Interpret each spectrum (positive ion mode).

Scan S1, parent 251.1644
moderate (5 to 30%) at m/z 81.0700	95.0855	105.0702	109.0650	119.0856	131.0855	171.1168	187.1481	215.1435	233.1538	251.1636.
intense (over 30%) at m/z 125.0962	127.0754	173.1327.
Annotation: C15H23O3+; most likely C15H22O3 as [M+H]+. No structure assigned. RT = 8.3 min.
Peak formulas, by exact mass: 81.0700: C6H9+; 95.0855: C7H11+; 105.0702: C8H9+; 109.0650: C7H9O+; 119.0856: C9H11+; 125.0962: C8H13O+; 127.0754: C7H11O2+; 131.0855: C10H11+; 171.1168: C13H15+ (loss of C2H8O3); 173.1327: C13H17+ (loss of C2H6O3); 187.1481: C14H19+ (loss of CH2O2 + H2O); 215.1435: C15H19O+ (loss of 2 H2O); 233.1538: C15H21O2+ (loss of H2O); 251.1636: C15H23O3+ precursor

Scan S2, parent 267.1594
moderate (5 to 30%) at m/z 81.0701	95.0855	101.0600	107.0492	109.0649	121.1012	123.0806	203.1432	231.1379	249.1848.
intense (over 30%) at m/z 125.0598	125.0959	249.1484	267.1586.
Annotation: Composition C15H23O4+; not identified further. RT = 8.8 min.
Peak formulas, by exact mass: 81.0701: C6H9+; 95.0855: C7H11+; 101.0600: C5H9O2+; 107.0492: C7H7O+; 109.0649: C7H9O+; 121.1012: C9H13+; 123.0806: C8H11O+; 125.0598: C7H9O2+; 125.0959: C8H13O+; 203.1432: C14H19O+ (loss of CH2O2 + H2O); 231.1379: C15H19O2+ (loss of 2 H2O); 249.1484: C15H21O3+ (loss of H2O); 267.1586: C15H23O4+ precursor

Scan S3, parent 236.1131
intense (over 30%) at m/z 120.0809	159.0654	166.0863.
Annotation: Composition C9H18NO6+; not identified further. RT = 8.9 min.
Peak formulas, by exact mass: 159.0654: C7H11O4+ (loss of C2H7NO2)

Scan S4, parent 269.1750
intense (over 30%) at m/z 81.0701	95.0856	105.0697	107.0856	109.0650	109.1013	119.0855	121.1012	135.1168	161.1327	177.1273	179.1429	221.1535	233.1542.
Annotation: Composition C15H25O4+; not identified further. RT = 9.0 min.
Peak formulas, by exact mass: 81.0701: C6H9+; 95.0856: C7H11+; 105.0697: C8H9+; 107.0856: C8H11+; 109.0650: C7H9O+; 109.1013: C8H13+; 119.0855: C9H11+; 121.1012: C9H13+; 135.1168: C10H15+; 161.1327: C12H17+; 177.1273: C12H17O+ (loss of C3H8O3); 179.1429: C12H19O+ (loss of C3H6O3); 221.1535: C14H21O2+ (loss of CH4O2); 233.1542: C15H21O2+ (loss of 2 H2O)

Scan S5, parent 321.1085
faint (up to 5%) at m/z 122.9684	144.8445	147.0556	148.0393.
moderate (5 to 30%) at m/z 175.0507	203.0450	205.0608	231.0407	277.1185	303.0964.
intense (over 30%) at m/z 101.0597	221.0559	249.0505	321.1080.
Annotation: C15H17N2O6+; most likely C15H16N2O6 as [M+H]+. No structure assigned. Class: Pyridines and derivatives. RT = 9.0 min.
Peak formulas, by exact mass: 101.0597: C5H9O2+; 148.0393: C8H6NO2+; 175.0507: C9H7N2O2+; 203.0450: C10H7N2O3+; 205.0608: C10H9N2O3+; 221.0559: C10H9N2O4+; 231.0407: C11H7N2O4+ (loss of C4H10O2); 249.0505: C11H9N2O5+ (loss of C4H8O); 277.1185: C14H17N2O4+ (loss of CO2); 303.0964: C15H15N2O5+ (loss of H2O); 321.1080: C15H17N2O6+ precursor

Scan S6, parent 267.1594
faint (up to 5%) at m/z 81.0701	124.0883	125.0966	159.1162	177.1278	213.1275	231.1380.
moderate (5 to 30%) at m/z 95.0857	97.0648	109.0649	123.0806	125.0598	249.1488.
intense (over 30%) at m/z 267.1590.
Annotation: Level 2: Sambucinol | C15H22O4 | [M+H]+ | CC1=CC23OC4C(O)CC(C)(C4(CO)O2)C3(C)CC1. (Oxepanes). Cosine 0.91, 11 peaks. RT = 9.0 min.
Peak formulas, by exact mass: 81.0701: C6H9+; 95.0857: C7H11+; 97.0648: C6H9O+; 109.0649: C7H9O+; 123.0806: C8H11O+; 125.0598: C7H9O2+; 159.1162: C12H15+; 231.1380: C15H19O2+ (loss of 2 H2O); 249.1488: C15H21O3+ (loss of H2O); 267.1590: C15H23O4+ precursor

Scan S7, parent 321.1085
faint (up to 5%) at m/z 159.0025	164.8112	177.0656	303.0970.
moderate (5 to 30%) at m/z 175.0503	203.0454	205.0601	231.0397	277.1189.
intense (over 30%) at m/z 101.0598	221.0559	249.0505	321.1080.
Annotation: C15H17N2O6+; most likely C15H16N2O6 as [M+H]+. No structure assigned. Class: Pyridines and derivatives. RT = 9.1 min.
Peak formulas, by exact mass: 101.0598: C5H9O2+; 175.0503: C9H7N2O2+; 203.0454: C10H7N2O3+; 205.0601: C10H9N2O3+; 221.0559: C10H9N2O4+; 231.0397: C11H7N2O4+ (loss of C4H10O2); 249.0505: C11H9N2O5+ (loss of C4H8O); 277.1189: C14H17N2O4+ (loss of CO2); 303.0970: C15H15N2O5+ (loss of H2O); 321.1080: C15H17N2O6+ precursor

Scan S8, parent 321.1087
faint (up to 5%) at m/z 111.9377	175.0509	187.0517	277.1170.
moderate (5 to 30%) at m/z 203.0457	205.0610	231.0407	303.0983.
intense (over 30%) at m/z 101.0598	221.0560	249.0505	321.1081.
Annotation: C15H17N2O6+; most likely C15H16N2O6 as [M+H]+. No structure assigned. Class: Pyridines and derivatives. RT = 9.1 min.
Peak formulas, by exact mass: 101.0598: C5H9O2+; 175.0509: C9H7N2O2+; 203.0457: C10H7N2O3+; 205.0610: C10H9N2O3+; 221.0560: C10H9N2O4+; 231.0407: C11H7N2O4+ (loss of C4H10O2); 249.0505: C11H9N2O5+ (loss of C4H8O); 303.0983: C15H15N2O5+ (loss of H2O); 321.1081: C15H17N2O6+ precursor

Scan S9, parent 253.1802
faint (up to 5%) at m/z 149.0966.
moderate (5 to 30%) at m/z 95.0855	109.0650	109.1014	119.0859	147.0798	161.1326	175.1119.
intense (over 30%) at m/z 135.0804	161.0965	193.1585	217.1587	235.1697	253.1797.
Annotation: C15H25O3+; most likely C15H24O3 as [M+H]+. No structure assigned. RT = 9.3 min.
Peak formulas, by exact mass: 95.0855: C7H11+; 109.0650: C7H9O+; 109.1014: C8H13+; 119.0859: C9H11+; 135.0804: C9H11O+; 149.0966: C10H13O+; 161.1326: C12H17+ (loss of C3H8O3); 175.1119: C12H15O+ (loss of C3H10O2); 193.1585: C13H21O+ (loss of C2H4O2); 217.1587: C15H21O+ (loss of 2 H2O); 235.1697: C15H23O2+ (loss of H2O); 253.1797: C15H25O3+ precursor

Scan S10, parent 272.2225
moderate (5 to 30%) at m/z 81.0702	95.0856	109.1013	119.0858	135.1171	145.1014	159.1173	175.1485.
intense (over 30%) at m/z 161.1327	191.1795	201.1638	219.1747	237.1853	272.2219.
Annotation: Composition C15H30NO3+; not identified further. RT = 9.3 min.
Peak formulas, by exact mass: 81.0702: C6H9+; 95.0856: C7H11+; 109.1013: C8H13+; 119.0858: C9H11+; 135.1171: C10H15+; 145.1014: C11H13+; 159.1173: C12H15+; 161.1327: C12H17+; 175.1485: C13H19+ (loss of C2H11NO3); 191.1795: C14H23+ (loss of CH7NO3); 201.1638: C15H21+ (loss of H9NO3); 219.1747: C15H23O+ (loss of 2 H2O + NH3); 237.1853: C15H25O2+ (loss of H2O + NH3); 272.2219: C15H30NO3+ precursor

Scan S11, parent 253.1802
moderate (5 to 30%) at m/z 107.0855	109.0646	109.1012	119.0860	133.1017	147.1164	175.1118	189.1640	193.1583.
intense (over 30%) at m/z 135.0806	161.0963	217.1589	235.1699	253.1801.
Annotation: C15H25O3+; most likely C15H24O3 as [M+H]+. No structure assigned. RT = 9.3 min.
Peak formulas, by exact mass: 107.0855: C8H11+; 109.0646: C7H9O+; 109.1012: C8H13+; 119.0860: C9H11+; 133.1017: C10H13+; 135.0806: C9H11O+; 147.1164: C11H15+; 175.1118: C12H15O+ (loss of C3H10O2); 189.1640: C14H21+ (loss of CH2O2 + H2O); 193.1583: C13H21O+ (loss of C2H4O2); 217.1589: C15H21O+ (loss of 2 H2O); 235.1699: C15H23O2+ (loss of H2O); 253.1801: C15H25O3+ precursor

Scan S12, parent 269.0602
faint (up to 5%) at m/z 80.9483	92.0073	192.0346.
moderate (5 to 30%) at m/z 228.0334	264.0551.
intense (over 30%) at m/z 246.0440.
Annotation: Not annotated. RT = 9.4 min

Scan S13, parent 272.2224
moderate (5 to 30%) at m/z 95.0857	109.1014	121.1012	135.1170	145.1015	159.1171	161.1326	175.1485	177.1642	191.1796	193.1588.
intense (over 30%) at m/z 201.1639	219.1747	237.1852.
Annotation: C15H30NO3+; most likely C15H26O3 as [M+NH4]+. No structure assigned. RT = 9.4 min.
Peak formulas, by exact mass: 95.0857: C7H11+; 109.1014: C8H13+; 121.1012: C9H13+; 135.1170: C10H15+; 145.1015: C11H13+; 159.1171: C12H15+; 161.1326: C12H17+; 175.1485: C13H19+ (loss of C2H11NO3); 177.1642: C13H21+ (loss of C2H9NO3); 191.1796: C14H23+ (loss of CH7NO3); 193.1588: C13H21O+ (loss of C2H9NO2); 201.1639: C15H21+ (loss of H9NO3); 219.1747: C15H23O+ (loss of 2 H2O + NH3); 237.1852: C15H25O2+ (loss of H2O + NH3)

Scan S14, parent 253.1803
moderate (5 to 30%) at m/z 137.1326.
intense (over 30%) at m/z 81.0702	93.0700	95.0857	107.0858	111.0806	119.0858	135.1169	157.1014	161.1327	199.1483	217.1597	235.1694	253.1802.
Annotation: Composition C15H25O3+; not identified further. RT = 9.4 min.
Peak formulas, by exact mass: 81.0702: C6H9+; 93.0700: C7H9+; 95.0857: C7H11+; 107.0858: C8H11+; 111.0806: C7H11O+; 119.0858: C9H11+; 135.1169: C10H15+; 137.1326: C10H17+; 157.1014: C12H13+ (loss of C3H12O3); 161.1327: C12H17+ (loss of C3H8O3); 199.1483: C15H19+ (loss of 3 H2O); 217.1597: C15H21O+ (loss of 2 H2O); 235.1694: C15H23O2+ (loss of H2O); 253.1802: C15H25O3+ precursor

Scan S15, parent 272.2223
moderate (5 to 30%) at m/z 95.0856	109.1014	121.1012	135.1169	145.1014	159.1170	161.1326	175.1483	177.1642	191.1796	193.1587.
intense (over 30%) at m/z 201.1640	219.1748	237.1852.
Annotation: C15H30NO3+; most likely C15H26O3 as [M+NH4]+. No structure assigned. RT = 9.5 min.
Peak formulas, by exact mass: 95.0856: C7H11+; 109.1014: C8H13+; 121.1012: C9H13+; 135.1169: C10H15+; 145.1014: C11H13+; 159.1170: C12H15+; 161.1326: C12H17+; 175.1483: C13H19+ (loss of C2H11NO3); 177.1642: C13H21+ (loss of C2H9NO3); 191.1796: C14H23+ (loss of CH7NO3); 193.1587: C13H21O+ (loss of C2H9NO2); 201.1640: C15H21+ (loss of H9NO3); 219.1748: C15H23O+ (loss of 2 H2O + NH3); 237.1852: C15H25O2+ (loss of H2O + NH3)

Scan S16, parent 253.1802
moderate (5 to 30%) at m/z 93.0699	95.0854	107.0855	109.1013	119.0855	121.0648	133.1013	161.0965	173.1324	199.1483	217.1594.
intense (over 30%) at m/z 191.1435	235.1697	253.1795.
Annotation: C15H25O3+; most likely C15H24O3 as [M+H]+. No structure assigned. RT = 9.5 min.
Peak formulas, by exact mass: 93.0699: C7H9+; 95.0854: C7H11+; 107.0855: C8H11+; 109.1013: C8H13+; 119.0855: C9H11+; 121.0648: C8H9O+; 133.1013: C10H13+; 173.1324: C13H17+ (loss of C2H8O3); 191.1435: C13H19O+ (loss of C2H6O2); 199.1483: C15H19+ (loss of 3 H2O); 217.1594: C15H21O+ (loss of 2 H2O); 235.1697: C15H23O2+ (loss of H2O); 253.1795: C15H25O3+ precursor

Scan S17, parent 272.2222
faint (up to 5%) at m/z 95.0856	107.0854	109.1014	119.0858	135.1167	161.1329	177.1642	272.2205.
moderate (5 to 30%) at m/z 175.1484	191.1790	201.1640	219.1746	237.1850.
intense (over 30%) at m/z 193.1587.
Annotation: Composition C15H30NO3+; not identified further. RT = 9.6 min.
Peak formulas, by exact mass: 95.0856: C7H11+; 119.0858: C9H11+; 135.1167: C10H15+; 175.1484: C13H19+ (loss of C2H11NO3); 191.1790: C14H23+ (loss of CH7NO3); 193.1587: C13H21O+ (loss of C2H9NO2); 201.1640: C15H21+ (loss of H9NO3); 219.1746: C15H23O+ (loss of 2 H2O + NH3); 237.1850: C15H25O2+ (loss of H2O + NH3); 272.2205: C15H30NO3+ precursor

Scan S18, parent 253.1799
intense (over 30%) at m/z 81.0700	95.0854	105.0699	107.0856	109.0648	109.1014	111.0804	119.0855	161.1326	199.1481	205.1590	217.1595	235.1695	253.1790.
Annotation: C15H25O3+; most likely C15H24O3 as [M+H]+. No structure assigned. RT = 9.6 min.
Peak formulas, by exact mass: 81.0700: C6H9+; 95.0854: C7H11+; 105.0699: C8H9+; 107.0856: C8H11+; 109.0648: C7H9O+; 109.1014: C8H13+; 111.0804: C7H11O+; 119.0855: C9H11+; 161.1326: C12H17+ (loss of C3H8O3); 199.1481: C15H19+ (loss of 3 H2O); 205.1590: C14H21O+ (loss of CH4O2); 217.1595: C15H21O+ (loss of 2 H2O); 235.1695: C15H23O2+ (loss of H2O); 253.1790: C15H25O3+ precursor

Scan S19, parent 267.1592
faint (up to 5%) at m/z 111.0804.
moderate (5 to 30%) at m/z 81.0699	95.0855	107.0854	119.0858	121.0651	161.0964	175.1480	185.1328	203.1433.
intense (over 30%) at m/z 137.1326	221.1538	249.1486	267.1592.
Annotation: C15H23O4+; most likely C15H22O4 as [M+H]+. No structure assigned. RT = 9.7 min.
Candidates for C15H22O4 [M+H]+, with the chance of each: CC(C(=O)O)=C1CCC2(C)CCC(O)C(C)C2C1=O 0.11; CC1(C)C2CCC1(C)C(C=C(CC(=O)O)C(=O)O)C2 0.04; something else 0.85
Peak formulas, by exact mass: 81.0699: C6H9+; 95.0855: C7H11+; 107.0854: C8H11+; 111.0804: C7H11O+; 119.0858: C9H11+; 121.0651: C8H9O+; 137.1326: C10H17+; 161.0964: C11H13O+; 175.1480: C13H19+ (loss of C2H4O4); 185.1328: C14H17+ (loss of CH6O4); 203.1433: C14H19O+ (loss of CH2O2 + H2O); 221.1538: C14H21O2+ (loss of CH2O2); 249.1486: C15H21O3+ (loss of H2O); 267.1592: C15H23O4+ precursor

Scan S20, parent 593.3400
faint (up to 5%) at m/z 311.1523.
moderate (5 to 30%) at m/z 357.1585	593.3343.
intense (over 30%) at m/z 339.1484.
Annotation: Unknown. RT = 9.7 min

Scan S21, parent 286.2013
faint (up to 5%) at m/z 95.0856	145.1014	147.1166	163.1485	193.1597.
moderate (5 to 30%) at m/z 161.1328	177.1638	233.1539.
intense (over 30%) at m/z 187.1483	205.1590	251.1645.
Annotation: Composition C15H28NO4+; not identified further. RT = 9.8 min.
Peak formulas, by exact mass: 145.1014: C11H13+; 161.1328: C12H17+; 163.1485: C12H19+; 177.1638: C13H21+; 187.1483: C14H19+ (loss of CH9NO4); 205.1590: C14H21O+ (loss of CH7NO3); 233.1539: C15H21O2+ (loss of 2 H2O + NH3); 251.1645: C15H23O3+ (loss of H2O + NH3)

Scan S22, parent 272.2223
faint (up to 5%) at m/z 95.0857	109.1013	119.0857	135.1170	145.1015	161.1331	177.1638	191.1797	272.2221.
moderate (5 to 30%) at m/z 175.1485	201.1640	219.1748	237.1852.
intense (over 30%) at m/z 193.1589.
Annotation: Composition C15H30NO3+; not identified further. RT = 9.8 min.
Peak formulas, by exact mass: 95.0857: C7H11+; 175.1485: C13H19+ (loss of C2H11NO3); 193.1589: C13H21O+ (loss of C2H9NO2); 201.1640: C15H21+ (loss of H9NO3); 219.1748: C15H23O+ (loss of 2 H2O + NH3); 237.1852: C15H25O2+ (loss of H2O + NH3); 272.2221: C15H30NO3+ precursor

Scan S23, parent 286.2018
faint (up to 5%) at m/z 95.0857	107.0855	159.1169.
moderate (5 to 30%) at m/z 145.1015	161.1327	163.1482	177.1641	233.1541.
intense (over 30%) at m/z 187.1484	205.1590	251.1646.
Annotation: Composition C15H28NO4+; not identified further. RT = 9.9 min.
Peak formulas, by exact mass: 145.1015: C11H13+; 161.1327: C12H17+; 163.1482: C12H19+; 177.1641: C13H21+; 187.1484: C14H19+ (loss of CH9NO4); 205.1590: C14H21O+ (loss of CH7NO3); 233.1541: C15H21O2+ (loss of 2 H2O + NH3); 251.1646: C15H23O3+ (loss of H2O + NH3)

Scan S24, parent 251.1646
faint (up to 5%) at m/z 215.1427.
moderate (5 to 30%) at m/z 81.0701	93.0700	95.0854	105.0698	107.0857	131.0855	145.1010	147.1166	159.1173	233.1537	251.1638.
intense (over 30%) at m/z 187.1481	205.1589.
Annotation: C15H23O3+; most likely C15H22O3 as [M+H]+. No structure assigned. RT = 10.5 min.
Peak formulas, by exact mass: 81.0701: C6H9+; 93.0700: C7H9+; 95.0854: C7H11+; 105.0698: C8H9+; 107.0857: C8H11+; 131.0855: C10H11+; 145.1010: C11H13+; 147.1166: C11H15+; 159.1173: C12H15+ (loss of C3H8O3); 187.1481: C14H19+ (loss of CH2O2 + H2O); 205.1589: C14H21O+ (loss of CH2O2); 215.1427: C15H19O+ (loss of 2 H2O); 233.1537: C15H21O2+ (loss of H2O); 251.1638: C15H23O3+ precursor

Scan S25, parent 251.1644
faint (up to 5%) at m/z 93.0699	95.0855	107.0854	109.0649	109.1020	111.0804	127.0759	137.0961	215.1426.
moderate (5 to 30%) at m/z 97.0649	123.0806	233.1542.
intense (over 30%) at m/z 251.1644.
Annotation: C15H23O3+; most likely C15H22O3 as [M+H]+. No structure assigned. RT = 10.9 min.
Peak formulas, by exact mass: 93.0699: C7H9+; 95.0855: C7H11+; 97.0649: C6H9O+; 107.0854: C8H11+; 109.0649: C7H9O+; 109.1020: C8H13+; 111.0804: C7H11O+; 123.0806: C8H11O+; 127.0759: C7H11O2+; 137.0961: C9H13O+; 215.1426: C15H19O+ (loss of 2 H2O); 233.1542: C15H21O2+ (loss of H2O); 251.1644: C15H23O3+ precursor

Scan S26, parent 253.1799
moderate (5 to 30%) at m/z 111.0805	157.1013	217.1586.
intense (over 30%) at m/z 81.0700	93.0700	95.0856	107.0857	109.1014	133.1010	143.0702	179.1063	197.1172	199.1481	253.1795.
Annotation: C15H25O3+; most likely C15H24O3 as [M+H]+. No structure assigned. RT = 11.2 min.
Peak formulas, by exact mass: 81.0700: C6H9+; 93.0700: C7H9+; 95.0856: C7H11+; 107.0857: C8H11+; 109.1014: C8H13+; 111.0805: C7H11O+; 133.1010: C10H13+; 143.0702: C7H11O3+; 157.1013: C12H13+ (loss of C3H12O3); 179.1063: C11H15O2+ (loss of C4H10O); 197.1172: C11H17O3+ (loss of C4H8); 199.1481: C15H19+ (loss of 3 H2O); 217.1586: C15H21O+ (loss of 2 H2O); 253.1795: C15H25O3+ precursor

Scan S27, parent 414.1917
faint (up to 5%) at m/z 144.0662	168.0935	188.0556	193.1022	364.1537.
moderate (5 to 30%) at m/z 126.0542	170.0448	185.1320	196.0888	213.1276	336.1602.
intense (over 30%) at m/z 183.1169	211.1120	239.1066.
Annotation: Composition C23H28NO6+; not identified further. RT = 11.7 min.
Peak formulas, by exact mass: 126.0542: C6H8NO2+; 170.0448: C7H8NO4+; 183.1169: C14H15+; 185.1320: C14H17+; 196.0888: C14H12O+•; 211.1120: C15H15O+; 213.1276: C15H17O+; 239.1066: C16H15O2+; 336.1602: C21H22NO3+ (loss of C2H6O3); 364.1537: C22H22NO4+ (loss of CH6O2)

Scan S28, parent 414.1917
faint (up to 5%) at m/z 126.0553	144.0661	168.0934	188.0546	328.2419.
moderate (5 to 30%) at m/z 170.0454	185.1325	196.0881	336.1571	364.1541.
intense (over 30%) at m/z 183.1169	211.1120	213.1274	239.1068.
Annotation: Composition C23H28NO6+; not identified further. RT = 11.9 min.
Peak formulas, by exact mass: 170.0454: C7H8NO4+; 183.1169: C14H15+; 185.1325: C14H17+; 211.1120: C15H15O+; 213.1274: C15H17O+; 239.1068: C16H15O2+; 364.1541: C22H22NO4+ (loss of CH6O2)

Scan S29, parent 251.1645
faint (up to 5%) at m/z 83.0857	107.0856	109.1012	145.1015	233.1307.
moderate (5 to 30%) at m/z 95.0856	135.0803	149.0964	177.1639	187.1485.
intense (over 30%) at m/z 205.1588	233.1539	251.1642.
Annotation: C15H23O3+; most likely C15H22O3 as [M+H]+. No structure assigned. RT = 12.0 min.
Peak formulas, by exact mass: 95.0856: C7H11+; 135.0803: C9H11O+; 149.0964: C10H13O+; 177.1639: C13H21+ (loss of C2H2O3); 187.1485: C14H19+ (loss of CH2O2 + H2O); 205.1588: C14H21O+ (loss of CH2O2); 233.1539: C15H21O2+ (loss of H2O); 251.1642: C15H23O3+ precursor

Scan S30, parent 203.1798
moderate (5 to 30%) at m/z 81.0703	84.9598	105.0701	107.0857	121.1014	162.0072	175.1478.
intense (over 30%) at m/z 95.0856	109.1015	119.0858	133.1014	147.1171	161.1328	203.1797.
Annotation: Composition C15H23+; not identified further. RT = 12.3 min.
Peak formulas, by exact mass: 81.0703: C6H9+; 95.0856: C7H11+; 105.0701: C8H9+ (loss of C7H14); 107.0857: C8H11+ (loss of C7H12); 109.1015: C8H13+ (loss of C7H10); 119.0858: C9H11+ (loss of C6H12); 121.1014: C9H13+ (loss of C6H10); 133.1014: C10H13+ (loss of C5H10); 147.1171: C11H15+ (loss of C4H8); 161.1328: C12H17+ (loss of C3H6); 175.1478: C13H19+ (loss of C2H4); 203.1797: C15H23+ precursor

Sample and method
Sample origin: Fusarium culmorum
Acquired on: Q-Exactive
Study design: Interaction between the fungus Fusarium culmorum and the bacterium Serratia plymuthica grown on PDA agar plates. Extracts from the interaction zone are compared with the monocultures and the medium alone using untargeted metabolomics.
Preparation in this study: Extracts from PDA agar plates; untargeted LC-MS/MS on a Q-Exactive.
Treatment: monoculture
Medium: PDA agar
Study: Fusarium - Serratia Interaction
Keywords: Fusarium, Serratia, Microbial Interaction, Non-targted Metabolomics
